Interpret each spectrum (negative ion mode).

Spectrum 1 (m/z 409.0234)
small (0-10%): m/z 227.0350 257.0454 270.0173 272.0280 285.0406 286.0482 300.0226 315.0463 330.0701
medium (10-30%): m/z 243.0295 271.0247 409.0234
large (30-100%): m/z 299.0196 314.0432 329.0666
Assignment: Likely formula C17H14O10S ([M-H]-, ion C17H13O10S-). Confidence 0.98. CE 27.5.
Fragment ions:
243.0295 = C13H7O5- loss of C4H6O5S
285.0406 = C15H9O6- loss of C2H4O4S
314.0432 = C16H10O7-•
329.0666 = C17H13O7- loss of SO3
409.0234 = precursor

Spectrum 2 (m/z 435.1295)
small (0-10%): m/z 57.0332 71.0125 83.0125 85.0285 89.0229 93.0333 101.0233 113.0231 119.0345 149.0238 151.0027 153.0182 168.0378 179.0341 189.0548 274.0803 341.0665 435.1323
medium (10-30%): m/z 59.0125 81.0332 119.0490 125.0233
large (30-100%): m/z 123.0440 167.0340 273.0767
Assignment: [M-H]- of Phloridzin (C21H24O10); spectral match. O=C(CCc1ccc(O)cc1)c1c(O)cc(O)cc1OC1OC(CO)C(O)C(O)C1O Regioisomers cannot be ruled out by MS2. CE 27.5.
Fragment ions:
149.0238 = C8H5O3-
273.0767 = C15H13O5- loss of C6H10O5
435.1323 = precursor

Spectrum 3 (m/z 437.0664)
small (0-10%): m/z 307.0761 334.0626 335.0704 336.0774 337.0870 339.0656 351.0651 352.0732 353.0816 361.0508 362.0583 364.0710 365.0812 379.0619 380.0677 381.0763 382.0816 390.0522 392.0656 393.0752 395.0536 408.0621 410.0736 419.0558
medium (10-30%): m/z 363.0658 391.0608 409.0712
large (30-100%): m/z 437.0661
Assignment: The ion is C26H13O7-. Confidence 0.97. CE 27.5.
Fragment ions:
337.0870 = C23H13O3- loss of C3O4
381.0763 = C24H13O5- loss of C2O2
409.0712 = C25H13O6- loss of CO
437.0661 = precursor

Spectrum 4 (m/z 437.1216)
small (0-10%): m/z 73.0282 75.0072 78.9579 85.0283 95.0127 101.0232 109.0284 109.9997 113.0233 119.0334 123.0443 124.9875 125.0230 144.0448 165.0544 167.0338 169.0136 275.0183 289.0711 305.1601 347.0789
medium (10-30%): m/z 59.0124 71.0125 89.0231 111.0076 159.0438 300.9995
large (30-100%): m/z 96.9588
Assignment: Unknown. CE 27.5.

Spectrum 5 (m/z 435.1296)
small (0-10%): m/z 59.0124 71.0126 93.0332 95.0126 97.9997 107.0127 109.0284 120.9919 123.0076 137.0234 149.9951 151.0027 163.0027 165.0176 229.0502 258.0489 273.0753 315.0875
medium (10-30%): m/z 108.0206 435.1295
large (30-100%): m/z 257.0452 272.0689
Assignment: Likely formula C21H24O10 ([M-H]-, ion C21H23O10-). Confidence 0.95. CE 27.5.
Ranked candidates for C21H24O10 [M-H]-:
COc1cc(C=Cc2cc(O)cc(O)c2)cc(O)c1OC1OC(CO)C(O)C(O)C1O 19%
COc1c(O)cc2c(c1OC)-c1c(ccc(OC3OC(O)C(O)C(O)C3O)c1O)CC2 9%
none of these 72%
Fragment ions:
229.0502 = C13H9O4-
257.0452 = C14H9O5- loss of C7H14O5
272.0689 = C15H12O5-•
435.1295 = precursor

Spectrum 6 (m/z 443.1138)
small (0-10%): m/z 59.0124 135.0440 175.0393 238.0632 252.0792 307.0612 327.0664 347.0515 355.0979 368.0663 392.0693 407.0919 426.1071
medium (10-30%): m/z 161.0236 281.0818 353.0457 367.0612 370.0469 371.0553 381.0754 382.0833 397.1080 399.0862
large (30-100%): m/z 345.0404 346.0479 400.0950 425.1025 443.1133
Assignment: The ion is C26H19O7-. Confidence 0.97. CE 27.5.
Fragment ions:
161.0236 = C9H5O3-
175.0393 = C10H7O3-
281.0818 = C17H13O4- loss of C9H6O3
307.0612 = C18H11O5- loss of C8H8O2
327.0664 = C21H11O4- loss of C5H8O3
355.0979 = C23H15O4- loss of C3H4O3
397.1080 = C25H17O5- loss of CH2O2
400.0950 = C24H16O6-•
407.0919 = C26H15O5- loss of 2 H2O
425.1025 = C26H17O6- loss of H2O
443.1133 = precursor

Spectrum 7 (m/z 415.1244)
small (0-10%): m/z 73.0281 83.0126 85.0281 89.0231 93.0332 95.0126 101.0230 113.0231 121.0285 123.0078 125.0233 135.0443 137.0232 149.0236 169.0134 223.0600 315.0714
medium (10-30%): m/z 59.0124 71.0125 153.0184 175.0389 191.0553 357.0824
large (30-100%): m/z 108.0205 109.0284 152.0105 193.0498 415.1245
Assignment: Best formula C20H21FN4O3S as [M-H]-; not identified further. CE 27.5.
Fragment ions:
108.0205 = C4H2N3O-
109.0284 = C4H3N3O-•
153.0184 = C8H6FS-
169.0134 = C8H6FOS-
175.0389 = C8H5N3O2-•
191.0553 = C8H12FO2S-
193.0498 = C11H10FS-
223.0600 = C12H12FOS- loss of C8H8N4O2
315.0714 = C18H11N4S- loss of C2H9FO3
357.0824 = C17H14FN4O2S- loss of C3H6O
415.1245 = precursor

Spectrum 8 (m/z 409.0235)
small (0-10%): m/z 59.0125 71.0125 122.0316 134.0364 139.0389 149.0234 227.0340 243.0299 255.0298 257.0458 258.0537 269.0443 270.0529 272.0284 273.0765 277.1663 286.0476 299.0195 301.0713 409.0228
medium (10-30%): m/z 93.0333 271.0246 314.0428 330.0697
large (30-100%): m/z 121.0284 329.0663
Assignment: Likely formula C17H14O10S ([M-H]-, ion C17H13O10S-). Confidence 0.99. CE 27.5.
Ranked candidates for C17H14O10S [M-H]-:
COc1cc(OC)c2c(=O)c(OS(=O)(=O)O)c(-c3ccc(O)c(O)c3)oc2c1 (in silico) 13%
none of these 87%
Fragment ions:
273.0765 = C15H13O5- loss of C2O5S
314.0428 = C16H10O7-•
329.0663 = C17H13O7- loss of SO3
409.0228 = precursor

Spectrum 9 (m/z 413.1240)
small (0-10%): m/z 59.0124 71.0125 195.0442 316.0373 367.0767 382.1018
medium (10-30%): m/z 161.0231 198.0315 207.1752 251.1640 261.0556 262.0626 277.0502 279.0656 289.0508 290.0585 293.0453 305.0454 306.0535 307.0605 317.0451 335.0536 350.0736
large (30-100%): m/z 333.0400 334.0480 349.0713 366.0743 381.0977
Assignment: Likely formula C22H22O8 ([M-H]-, ion C22H21O8-). Confidence 0.94. CE 27.5.
Fragment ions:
261.0556 = C17H9O3- loss of C5H12O5
277.0502 = C17H9O4- loss of C5H12O4
290.0585 = C18H10O4-•
293.0453 = C17H9O5- loss of C5H12O3
306.0535 = C18H10O5-•
334.0480 = C19H10O6-•
349.0713 = C20H13O6- loss of C2H8O2
366.0743 = C20H14O7-•
381.0977 = C21H17O7- loss of CH4O

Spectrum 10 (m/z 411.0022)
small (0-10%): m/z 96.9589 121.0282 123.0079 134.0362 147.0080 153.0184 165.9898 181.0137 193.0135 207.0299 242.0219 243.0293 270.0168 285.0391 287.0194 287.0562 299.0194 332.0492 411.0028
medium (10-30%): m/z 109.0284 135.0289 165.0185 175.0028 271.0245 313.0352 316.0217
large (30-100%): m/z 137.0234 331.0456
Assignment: Likely formula C16H12O11S ([M-H]-, ion C16H11O11S-). Confidence 0.98. CE 27.5.
Fragment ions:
181.0137 = C8H5O5-
193.0135 = C9H5O5-
207.0299 = C10H7O5-
243.0293 = C13H7O5- loss of C3H4O6S
287.0562 = C15H11O6- loss of CO5S
313.0352 = C16H9O7- loss of H2O4S
331.0456 = C16H11O8- loss of SO3
411.0028 = precursor

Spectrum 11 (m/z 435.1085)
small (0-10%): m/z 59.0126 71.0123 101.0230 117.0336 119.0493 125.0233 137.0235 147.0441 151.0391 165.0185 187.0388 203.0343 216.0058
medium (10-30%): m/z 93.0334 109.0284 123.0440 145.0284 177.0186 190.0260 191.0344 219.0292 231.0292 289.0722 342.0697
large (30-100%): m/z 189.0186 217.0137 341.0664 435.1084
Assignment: Likely formula C24H20O8 ([M-H]-, ion C24H19O8-). Confidence 0.99. CE 27.5.
Ranked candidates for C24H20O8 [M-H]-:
O=C1CC(c2ccc(O)cc2)c2c(O)cc3c(c2O1)CC(O)C(c1ccc(O)c(O)c1)O3 (in silico) 9%
O=C1CC(c2ccc(O)cc2)c2c(cc(O)c3c2OC(c2ccc(O)c(O)c2)C(O)C3)O1 8%
none of these 83%
Fragment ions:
165.0185 = C8H5O4-
177.0186 = C9H5O4-
191.0344 = C10H7O4-
203.0343 = C11H7O4-
219.0292 = C11H7O5-
231.0292 = C12H7O5-
289.0722 = C15H13O6- loss of C9H6O2
341.0664 = C18H13O7- loss of C6H6O
435.1084 = precursor

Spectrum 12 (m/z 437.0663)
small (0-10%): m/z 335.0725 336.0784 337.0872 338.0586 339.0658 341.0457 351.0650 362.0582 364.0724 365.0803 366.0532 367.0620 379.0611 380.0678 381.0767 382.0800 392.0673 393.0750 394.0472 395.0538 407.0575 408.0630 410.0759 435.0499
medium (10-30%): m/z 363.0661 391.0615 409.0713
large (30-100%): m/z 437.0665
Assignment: The ion is C26H13O7-. Confidence 0.97. CE 27.5.
Fragment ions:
337.0872 = C23H13O3- loss of C3O4
381.0767 = C24H13O5- loss of C2O2
409.0713 = C25H13O6- loss of CO
437.0665 = precursor

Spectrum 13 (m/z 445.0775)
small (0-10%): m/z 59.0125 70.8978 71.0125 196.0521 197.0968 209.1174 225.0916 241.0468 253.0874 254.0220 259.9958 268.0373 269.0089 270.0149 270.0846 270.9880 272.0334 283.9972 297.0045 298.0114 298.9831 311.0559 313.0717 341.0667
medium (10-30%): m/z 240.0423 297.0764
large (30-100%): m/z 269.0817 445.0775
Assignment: Likely formula C21H18O11 ([M-H]-, ion C21H17O11-). Confidence 0.95. CE 27.5.
Fragment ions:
225.0916 = C15H13O2-
240.0423 = C14H8O4-•
253.0874 = C16H13O3- loss of C5H4O8
269.0817 = C16H13O4- loss of C5H4O7
297.0764 = C17H13O5- loss of C4H4O6
311.0559 = C17H11O6- loss of C4H6O5
313.0717 = C17H13O6- loss of C4H4O5
341.0667 = C18H13O7- loss of C3H4O4
445.0775 = precursor

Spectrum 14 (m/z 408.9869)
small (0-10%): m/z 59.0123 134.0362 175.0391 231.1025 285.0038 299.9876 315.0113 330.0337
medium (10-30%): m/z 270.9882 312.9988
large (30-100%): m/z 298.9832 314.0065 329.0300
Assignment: Likely formula C16H10O11S ([M-H]-, ion C16H9O11S-). Confidence 0.98. CE 27.5.
Fragment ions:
329.0300 = C16H9O8- loss of SO3

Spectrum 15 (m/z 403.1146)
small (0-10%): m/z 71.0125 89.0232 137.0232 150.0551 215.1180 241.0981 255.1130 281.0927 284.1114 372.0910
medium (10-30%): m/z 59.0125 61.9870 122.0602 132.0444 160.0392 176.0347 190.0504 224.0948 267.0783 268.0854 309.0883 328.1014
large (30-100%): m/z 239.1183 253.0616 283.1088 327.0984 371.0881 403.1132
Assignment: The ion is C19H19N2O8-. Confidence 0.93. CE 27.5.
Fragment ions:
176.0347 = C9H6NO3-
190.0504 = C10H8NO3-
224.0948 = C14H12N2O-•
239.1183 = C15H15N2O- loss of C4H4O7
241.0981 = C14H13N2O2- loss of C5H6O6
253.0616 = C14H9N2O3- loss of C5H10O5
267.0783 = C15H11N2O3- loss of C4H8O5
268.0854 = C15H12N2O3-•
281.0927 = C16H13N2O3- loss of C3H6O5
283.1088 = C16H15N2O3- loss of C3H4O5
309.0883 = C17H13N2O4- loss of C2H6O4
327.0984 = C17H15N2O5- loss of C2H4O3
371.0881 = C18H15N2O7- loss of CH4O
403.1132 = precursor

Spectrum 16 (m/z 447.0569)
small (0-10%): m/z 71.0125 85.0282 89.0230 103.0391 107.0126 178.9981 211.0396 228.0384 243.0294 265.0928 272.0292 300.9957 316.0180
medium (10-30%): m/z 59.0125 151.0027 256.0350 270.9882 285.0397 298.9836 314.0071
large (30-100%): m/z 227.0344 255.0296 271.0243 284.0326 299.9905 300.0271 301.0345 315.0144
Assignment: Likely formula C20H16O12 ([M-H]-, ion C20H15O12-). Confidence 0.98. CE 27.5.
Fragment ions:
227.0344 = C13H7O4-
243.0294 = C13H7O5-
284.0326 = C15H8O6-•
300.0271 = C15H8O7-•

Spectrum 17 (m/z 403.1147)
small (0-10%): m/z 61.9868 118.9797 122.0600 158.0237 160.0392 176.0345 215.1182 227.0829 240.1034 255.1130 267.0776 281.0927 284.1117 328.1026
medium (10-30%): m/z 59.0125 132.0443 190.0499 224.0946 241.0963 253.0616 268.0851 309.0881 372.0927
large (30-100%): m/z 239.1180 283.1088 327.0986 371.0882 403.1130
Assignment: Likely formula C19H20N2O8 ([M-H]-, ion C19H19N2O8-). Confidence 0.92. CE 27.5.
Fragment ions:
176.0345 = C9H6NO3-
227.0829 = C13H11N2O2- loss of C6H8O6
240.1034 = C15H14NO2- loss of C4H5NO6
241.0963 = C11H15NO5-•
253.0616 = C14H9N2O3- loss of C5H10O5
267.0776 = C15H11N2O3- loss of C4H8O5
268.0851 = C15H12N2O3-•
281.0927 = C16H13N2O3- loss of C3H6O5
283.1088 = C16H15N2O3- loss of C3H4O5
309.0881 = C17H13N2O4- loss of C2H6O4
327.0986 = C17H15N2O5- loss of C2H4O3
371.0882 = C18H15N2O7- loss of CH4O
403.1130 = precursor

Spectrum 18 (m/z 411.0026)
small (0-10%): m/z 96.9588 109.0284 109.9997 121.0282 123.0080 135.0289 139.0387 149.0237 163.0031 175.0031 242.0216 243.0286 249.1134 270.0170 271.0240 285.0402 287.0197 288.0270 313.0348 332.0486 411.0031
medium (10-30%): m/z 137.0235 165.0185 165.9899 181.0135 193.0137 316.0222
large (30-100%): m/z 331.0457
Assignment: Likely formula C16H12O11S ([M-H]-, ion C16H11O11S-). Confidence 0.99. CE 27.5.
Fragment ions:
149.0237 = C8H5O3-
165.0185 = C8H5O4-
181.0135 = C8H5O5-
193.0137 = C9H5O5-
285.0402 = C15H9O6- loss of CH2O5S
313.0348 = C16H9O7- loss of H2O4S
316.0222 = C15H8O8-•
331.0457 = C16H11O8- loss of SO3
411.0031 = precursor

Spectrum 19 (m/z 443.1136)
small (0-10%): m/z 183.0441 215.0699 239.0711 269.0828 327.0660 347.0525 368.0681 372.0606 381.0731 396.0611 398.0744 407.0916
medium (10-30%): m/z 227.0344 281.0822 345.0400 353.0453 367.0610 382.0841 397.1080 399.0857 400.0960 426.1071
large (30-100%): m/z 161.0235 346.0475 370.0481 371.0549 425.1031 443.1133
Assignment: The ion is C26H19O7-. Confidence 0.97. CE 27.5.
Fragment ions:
227.0344 = C13H7O4-
239.0711 = C15H11O3-
269.0828 = C16H13O4- loss of C10H6O3
281.0822 = C17H13O4- loss of C9H6O3
327.0660 = C21H11O4- loss of C5H8O3
382.0841 = C24H14O5-•
397.1080 = C25H17O5- loss of CH2O2
400.0960 = C24H16O6-•
425.1031 = C26H17O6- loss of H2O
443.1133 = precursor

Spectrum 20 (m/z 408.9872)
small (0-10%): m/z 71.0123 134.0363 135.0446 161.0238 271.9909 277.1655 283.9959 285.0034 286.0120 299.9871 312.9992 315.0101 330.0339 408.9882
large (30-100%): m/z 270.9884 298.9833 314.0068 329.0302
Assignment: Likely formula C16H10O11S ([M-H]-, ion C16H9O11S-). Confidence 0.98. CE 27.5.
Fragment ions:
329.0302 = C16H9O8- loss of SO3
408.9882 = precursor

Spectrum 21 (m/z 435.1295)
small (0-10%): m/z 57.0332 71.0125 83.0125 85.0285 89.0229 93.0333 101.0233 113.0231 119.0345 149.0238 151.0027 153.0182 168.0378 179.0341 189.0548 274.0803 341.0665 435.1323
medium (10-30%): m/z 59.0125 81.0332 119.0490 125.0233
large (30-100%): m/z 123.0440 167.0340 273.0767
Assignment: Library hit: Phloridzin; C21H24O10; [M-H]-; O=C(CCc1ccc(O)cc1)c1c(O)cc(O)cc1OC1OC(CO)C(O)C(O)C1O. Isomers are not excluded. Class: Phenylpropanoids and polyketides > Flavonoids. CE 27.5.
Fragment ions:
149.0238 = C8H5O3-
273.0767 = C15H13O5- loss of C6H10O5
435.1323 = precursor

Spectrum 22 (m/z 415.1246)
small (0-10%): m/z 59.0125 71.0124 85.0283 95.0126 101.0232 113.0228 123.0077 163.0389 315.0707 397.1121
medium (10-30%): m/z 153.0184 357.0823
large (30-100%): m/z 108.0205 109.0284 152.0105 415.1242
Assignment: Level 4: C20H21FN4O3S | [M-H]-. CE 27.5.
Fragment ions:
108.0205 = C4H2N3O-
153.0184 = C8H6FS-
315.0707 = C18H11N4S- loss of C2H9FO3
357.0823 = C17H14FN4O2S- loss of C3H6O
415.1242 = precursor

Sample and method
Species named by the depositors: Carya illinoinensis
Acquired on: Q Exactive
Title: Reference metabolome of Carya illinoinensis, several tissues, redundant spectra removed
